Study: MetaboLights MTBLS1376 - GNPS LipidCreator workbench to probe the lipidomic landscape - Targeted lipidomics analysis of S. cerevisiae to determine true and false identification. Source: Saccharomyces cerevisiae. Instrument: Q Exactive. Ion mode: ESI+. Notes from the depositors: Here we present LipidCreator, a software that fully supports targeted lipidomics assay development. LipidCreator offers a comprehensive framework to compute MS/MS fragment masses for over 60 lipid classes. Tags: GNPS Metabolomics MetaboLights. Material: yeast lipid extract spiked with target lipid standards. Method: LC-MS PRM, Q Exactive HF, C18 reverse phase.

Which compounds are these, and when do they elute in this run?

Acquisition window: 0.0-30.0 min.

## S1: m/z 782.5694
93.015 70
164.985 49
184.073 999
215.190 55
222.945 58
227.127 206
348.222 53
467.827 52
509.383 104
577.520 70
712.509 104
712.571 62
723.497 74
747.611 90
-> Lipid PC 36:4 (C44H80NO8P, [M+H]+); chains and positions are not fixed. Observed at 1070 s.
Assigned peaks: m/z 723.497 C41H72O8P+ (C3H9N lost) | m/z 577.520 C37H69O4+ | m/z 227.127 C12H19O4+

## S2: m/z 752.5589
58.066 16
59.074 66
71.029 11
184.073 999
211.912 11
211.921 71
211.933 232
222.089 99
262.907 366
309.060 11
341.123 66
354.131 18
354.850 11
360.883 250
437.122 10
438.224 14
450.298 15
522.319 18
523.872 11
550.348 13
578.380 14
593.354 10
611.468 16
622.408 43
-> Ion formula probably C43H79NO7P+. Observed at 528 s.
Assigned peaks: m/z 222.089 C8H17NO4P+

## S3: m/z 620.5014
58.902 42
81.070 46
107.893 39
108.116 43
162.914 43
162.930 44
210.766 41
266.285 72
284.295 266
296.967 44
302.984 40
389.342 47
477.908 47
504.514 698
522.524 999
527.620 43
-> Lipid CerP 34:0;O2 (C34H70NO6P, [M+H]+); chains and positions are not fixed. Observed at 702 s.
Assigned peaks: m/z 522.524 C34H68NO2+ (H3PO4 lost) | m/z 284.295 C18H38NO+ | m/z 266.285 C18H36N+ | m/z 81.070 C6H9+

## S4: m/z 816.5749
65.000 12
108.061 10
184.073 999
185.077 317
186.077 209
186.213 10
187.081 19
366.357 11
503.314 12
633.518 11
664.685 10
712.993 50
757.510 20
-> Lipid PS 38:2 (C44H82NO10P, [M+H]+); chains and positions are not fixed. Observed at 1064 s.

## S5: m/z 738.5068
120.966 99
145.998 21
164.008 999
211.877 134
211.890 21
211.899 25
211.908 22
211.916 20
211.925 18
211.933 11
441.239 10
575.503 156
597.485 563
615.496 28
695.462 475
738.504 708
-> C39H74NNaO8P+; most likely C39H74NO8P as [M+Na]+. No structure assigned. Observed at 808 s.
Assigned peaks: m/z 738.504 precursor | m/z 695.462 C37H69NaO8P+ (C2H5N lost) | m/z 597.485 C37H66NaO4+ (C2H8NO4P lost) | m/z 164.008 C2H8NNaO4P+

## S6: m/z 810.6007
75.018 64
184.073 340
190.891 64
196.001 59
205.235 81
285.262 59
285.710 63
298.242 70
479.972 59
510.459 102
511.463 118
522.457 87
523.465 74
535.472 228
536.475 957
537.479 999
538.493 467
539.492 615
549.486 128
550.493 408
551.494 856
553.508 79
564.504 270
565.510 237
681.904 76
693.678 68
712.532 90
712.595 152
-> C46H85NO8P+; most likely C46H84NO8P as [M+H]+. No structure assigned. Observed at 1380 s.
Assigned peaks: m/z 535.472 C34H63O4+ | m/z 196.001 C4H7NO6P+

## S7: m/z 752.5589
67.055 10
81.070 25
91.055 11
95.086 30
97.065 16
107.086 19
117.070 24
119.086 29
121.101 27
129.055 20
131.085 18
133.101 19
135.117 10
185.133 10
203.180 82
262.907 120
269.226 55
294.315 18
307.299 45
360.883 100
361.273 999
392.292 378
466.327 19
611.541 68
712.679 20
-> Lipid PE O-38:5 (C43H78NO7P, [M+H]+); chains and positions are not fixed. Observed at 945 s.
Assigned peaks: m/z 611.541 C41H71O3+ (C2H8NO4P lost) | m/z 392.292 C20H43NO4P+ | m/z 361.273 C23H37O3+ | m/z 307.299 C21H39O+ | m/z 269.226 C20H29+ | m/z 203.180 C15H23+

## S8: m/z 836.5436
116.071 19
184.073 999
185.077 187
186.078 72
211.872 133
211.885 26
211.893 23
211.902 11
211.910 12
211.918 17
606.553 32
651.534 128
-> C46H79NO10P+; most likely C46H78NO10P as [M+H]+. No structure assigned. Class: Glycerophospholipids. Observed at 888 s.

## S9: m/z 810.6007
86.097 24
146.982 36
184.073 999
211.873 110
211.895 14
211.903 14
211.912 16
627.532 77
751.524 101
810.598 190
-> Ion formula C44H86NNaO8P+; adduct and structure open. Class: Glycerophospholipids. Observed at 975 s.
Assigned peaks: m/z 810.598 precursor | m/z 751.524 C41H77NaO8P+ (C3H9N lost) | m/z 627.532 C39H72NaO4+ (C5H14NO4P lost)

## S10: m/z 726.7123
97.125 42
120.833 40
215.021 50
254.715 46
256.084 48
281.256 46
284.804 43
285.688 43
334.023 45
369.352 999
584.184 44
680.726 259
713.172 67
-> Level 3: CE 22:0 | C49H88O2 | [M+NH4]+. Observed at 1525 s.
Assigned peaks: m/z 369.352 C27H45+

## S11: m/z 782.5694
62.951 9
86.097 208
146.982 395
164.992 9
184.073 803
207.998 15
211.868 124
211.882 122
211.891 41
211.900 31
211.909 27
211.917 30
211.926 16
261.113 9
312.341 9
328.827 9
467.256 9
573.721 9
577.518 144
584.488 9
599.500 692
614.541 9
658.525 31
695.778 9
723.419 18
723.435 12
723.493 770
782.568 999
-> Ion formula C42H82NNaO8P+; adduct and structure open. Class: Glycerophospholipids. Observed at 894 s.
Assigned peaks: m/z 782.568 precursor | m/z 723.493 C39H73NaO8P+ (C3H9N lost) | m/z 599.500 C37H68NaO4+ (C5H14NO4P lost) | m/z 146.982 C2H5NaO4P+ | m/z 86.097 C5H12N+

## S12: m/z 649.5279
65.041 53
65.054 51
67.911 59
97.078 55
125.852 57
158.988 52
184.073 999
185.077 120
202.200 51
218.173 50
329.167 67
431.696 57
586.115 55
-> [M+H]+ of SM 30:0;O2, C35H73N2O6P (rule-based lipid annotation). Observed at 261 s.

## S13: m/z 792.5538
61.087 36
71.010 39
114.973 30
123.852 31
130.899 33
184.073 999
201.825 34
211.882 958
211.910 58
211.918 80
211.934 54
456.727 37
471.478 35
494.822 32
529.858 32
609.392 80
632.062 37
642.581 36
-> Ion formula C45H79NO8P+; adduct and structure open. Class: Glycerophospholipids. Observed at 697 s.
Assigned peaks: m/z 609.392 C34H58O7P+ (C11H21NO lost)

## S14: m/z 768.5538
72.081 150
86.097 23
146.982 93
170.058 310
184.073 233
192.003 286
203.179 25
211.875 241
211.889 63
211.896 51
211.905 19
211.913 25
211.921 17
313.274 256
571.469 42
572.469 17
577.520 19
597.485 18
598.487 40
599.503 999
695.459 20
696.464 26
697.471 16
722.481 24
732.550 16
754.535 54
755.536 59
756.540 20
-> Ion formula C43H79NO8P+; adduct and structure open. Observed at 786 s.
Assigned peaks: m/z 599.503 C39H67O4+ (C4H12NO4P lost) | m/z 313.274 C19H37O3+ | m/z 170.058 C4H13NO4P+ | m/z 72.081 C4H10N+
